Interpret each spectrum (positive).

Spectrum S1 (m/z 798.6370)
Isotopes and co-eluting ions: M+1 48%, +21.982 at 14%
strong (>30%): 798.637 [precursor] 184.073 [C5H15NO4P+]
weak (<5%): 780.671 657.581 618.618 264.268 250.253 203.085 86.096
Call: [M+H]+ of PC O-38:3, C46H88NO7P (rule-based lipid annotation). Retention 8.5 min. CE 21.

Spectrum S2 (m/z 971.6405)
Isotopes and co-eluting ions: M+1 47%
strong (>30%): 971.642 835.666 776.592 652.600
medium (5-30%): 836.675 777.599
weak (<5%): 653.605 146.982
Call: Unassigned. Retention 8.5 min. CE 21.

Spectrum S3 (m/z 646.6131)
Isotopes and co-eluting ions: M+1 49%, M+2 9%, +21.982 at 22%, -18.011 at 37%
strong (>30%): 628.602 [C42H78NO2+ (loss of H2O)] 262.253 [C18H32N+]
medium (5-30%): 646.612 [precursor] 610.591 [C42H76NO+ (loss of 2 H2O)] 280.264 [C18H34NO+] 264.269 [C18H34N+] 250.253 [C17H32N+]
weak (<5%): 629.607 598.593
Call: The ion is C42H80NO3+. Estimated probability 0.99. Retention 8.5 min. CE 21.

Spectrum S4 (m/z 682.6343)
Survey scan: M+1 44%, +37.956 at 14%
strong (>30%): 88.112 [C5H14N+]
medium (5-30%): 682.631 [precursor]
weak (<5%): 247.303 130.962 102.127 79.953
Call: Ion formula probably C42H84NO5+. Estimated probability 0.89. Retention 8.5 min. CE 21.

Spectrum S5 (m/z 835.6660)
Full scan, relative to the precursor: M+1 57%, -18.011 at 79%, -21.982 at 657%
strong (>30%): 835.667 [precursor] 776.593 [C44H84NNaO6P+ (loss of C3H9N)] 652.600 [C42H79NNaO2+]
weak (<5%): 777.598 748.496 653.605 184.073 146.982 [C2H5NaO4P+]
Call: [M+Na]+ of SM 42:2;O2, C47H93N2O6P. Estimated probability 0.93. Retention 8.6 min. CE 21.

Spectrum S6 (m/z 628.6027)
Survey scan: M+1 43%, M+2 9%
strong (>30%): 628.602 [precursor] 262.253 [C18H32N+]
medium (5-30%): 610.592 [C42H76NO+ (loss of H2O)] 280.263 [C18H34NO+] 264.269 [C18H34N+] 250.253 [C17H32N+]
weak (<5%): 598.592 282.279
Call: The ion is C42H78NO2+. Estimated probability 1.00. Possibly an in-source product of S3. Retention 8.6 min. CE 21.

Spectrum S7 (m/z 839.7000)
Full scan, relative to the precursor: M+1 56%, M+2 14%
strong (>30%): 184.073 [C5H15NO4P+]
weak (<5%): 839.700 [precursor] 655.564 185.077
Call: Lipid: SM 44:3;O2 (C49H95N2O6P, [M+H]+). Retention 8.6 min. CE 21.

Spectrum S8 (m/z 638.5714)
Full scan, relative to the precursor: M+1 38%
strong (>30%): 603.534 [C39H71O4+ (loss of H2O + NH3)] 339.289 [C21H39O3+] 102.128
medium (5-30%): 638.571 [precursor] 621.549 565.566 537.535
weak (<5%): 299.306 265.252 95.085 74.096
Call: The ion is C39H76NO5+. Estimated probability 0.99. Retention 8.6 min. CE 21.

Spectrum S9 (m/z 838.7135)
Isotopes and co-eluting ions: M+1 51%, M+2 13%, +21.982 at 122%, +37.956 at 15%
strong (>30%): 838.702 820.702 [C50H94NO7+ (loss of H2O)] 658.649 [C44H84NO2+] 264.268 [C18H34N+] 184.073
medium (5-30%): 779.623 676.658 [C44H86NO3+] 655.619 655.561 653.550 640.638 [C44H82NO+] 282.279 [C18H36NO+] 252.268 [C17H34N+] 146.982
weak (<5%): 821.705 642.654 633.581 628.639 207.999
Call: Fragments are those of a hexosylceramide. Mass fits HexCer 18:1;O2/26:1, C50H95NO8, as [M+H]+. Retention 8.7 min. CE 21.

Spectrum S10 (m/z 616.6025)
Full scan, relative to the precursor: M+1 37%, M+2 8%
strong (>30%): 616.602 [precursor] 264.268 [C18H34N+] 250.253 [C17H32N+]
medium (5-30%): 598.592 [C41H76NO+ (loss of H2O)] 282.279 [C18H36NO+] 268.263 [C17H34NO+]
weak (<5%): 586.592 [C40H76NO+ (loss of CH2O)] 262.253 252.269 [C17H34N+] 238.253 [C16H32N+] 236.238 203.085
Call: The ion is C41H78NO2+. Class: Sphingolipids. Estimated probability 0.99. Retention 8.7 min. CE 21.

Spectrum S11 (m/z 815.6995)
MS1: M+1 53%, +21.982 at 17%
strong (>30%): 815.700 [precursor] 184.073 [C5H15NO4P+]
Call: C47H96N2O6P+; most likely C47H95N2O6P as [M+H]+. No structure assigned. Estimated probability 0.95. Retention 8.7 min. CE 21.

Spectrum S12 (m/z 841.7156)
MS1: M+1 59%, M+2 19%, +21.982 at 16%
strong (>30%): 841.719 [precursor] 184.073 [C5H15NO4P+]
Call: [M+H]+ of SM 44:2;O2, C49H97N2O6P. Estimated probability 1.00. Retention 8.8 min. CE 21.

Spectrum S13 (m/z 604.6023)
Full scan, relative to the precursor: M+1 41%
strong (>30%): 604.602 [precursor] 264.268 [C18H34N+]
medium (5-30%): 586.592 [C40H76NO+ (loss of H2O)] 282.279 [C18H36NO+] 252.269 [C17H34N+]
weak (<5%): 574.592 340.358 265.272 236.237
Call: The ion is C40H78NO2+. Estimated probability 1.00. Retention 8.8 min. CE 21.

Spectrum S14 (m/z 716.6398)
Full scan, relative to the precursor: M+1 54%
strong (>30%): 681.602 [C42H81O6+ (loss of H2O + NH3)] 341.305 [C21H41O3+]
medium (5-30%): 682.607 607.565 [C39H75O4+] 415.341 [C24H47O5+] 267.268 [C18H35O+] 184.074 95.086 [C7H11+]
weak (<5%): 616.422 236.191 120.101 102.128 97.901 97.101 [C7H13+] 95.874 86.954
Call: The ion is C42H86NO7+. Class: Glycerolipids. Estimated probability 0.99. Retention 8.8 min. CE 21.

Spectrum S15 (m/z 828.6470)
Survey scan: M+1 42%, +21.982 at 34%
strong (>30%): 828.645 [precursor] 687.628 [C45H83O4+]
medium (5-30%): 688.631 184.073 [C5H15NO4P+]
weak (<5%): 349.347
Call: The ion is C47H91NO8P+. Estimated probability 1.00. Retention 8.8 min. CE 21.

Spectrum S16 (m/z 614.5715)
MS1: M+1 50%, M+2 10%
strong (>30%): 579.534 [C37H71O4+ (loss of H2O + NH3)] 341.305 [C21H41O3+] 313.274 [C19H37O3+]
medium (5-30%): 265.272 264.268 [C18H34N+]
weak (<5%): 597.544 580.537 266.276 71.086
Call: Head-group and chain ions give diacylglycerol: DG 16:0_18:0, C37H72O5, [M+NH4]+. The spectrum gives chain length, not branching or attachment site. Retention 8.9 min. CE 21.

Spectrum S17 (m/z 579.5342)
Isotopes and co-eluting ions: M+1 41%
strong (>30%): 579.534 [precursor]
weak (<5%): 267.268 [C18H35O+] 239.237 [C16H31O+] 137.132 [C10H17+] 123.117 [C9H15+] 111.117 [C8H15+] 109.101 [C8H13+] 97.101 [C7H13+] 95.085 [C7H11+] 85.101 [C6H13+] 83.086 [C6H11+] 81.070 [C6H9+] 71.086 [C5H11+] 69.070 [C5H9+] 67.054 [C5H7+]
Call: The ion is C37H71O4+. Estimated probability 0.99. Retention 8.9 min. CE 21.

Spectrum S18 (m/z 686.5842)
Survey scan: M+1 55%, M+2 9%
strong (>30%): 686.584 [precursor]
medium (5-30%): 88.112 [C5H14N+]
weak (<5%): 654.625 619.527 505.689 431.085 361.027 360.030 359.029 357.070 355.070 278.060 89.115
Call: [M+K]+ of Cer 42:2;O2, C42H81NO3. This ion alone may not settle the call. Estimated probability 0.92. Retention 8.9 min. CE 21.

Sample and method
Source: Homo sapiens; human cytomegalovirus
Instrument: Thermo Orbitrap Exploris 240
Study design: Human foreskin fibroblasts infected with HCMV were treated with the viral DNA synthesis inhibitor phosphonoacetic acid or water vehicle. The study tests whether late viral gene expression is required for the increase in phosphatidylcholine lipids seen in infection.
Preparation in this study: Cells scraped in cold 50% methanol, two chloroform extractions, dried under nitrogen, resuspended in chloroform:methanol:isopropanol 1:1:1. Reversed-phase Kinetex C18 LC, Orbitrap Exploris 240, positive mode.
Time: 72 hours post infection
Material: cultured primary fibroblast cells
Dose: 100 ug/mL
Strain: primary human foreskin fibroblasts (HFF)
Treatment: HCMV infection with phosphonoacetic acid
Method: positive mode, reversed phase C18
Data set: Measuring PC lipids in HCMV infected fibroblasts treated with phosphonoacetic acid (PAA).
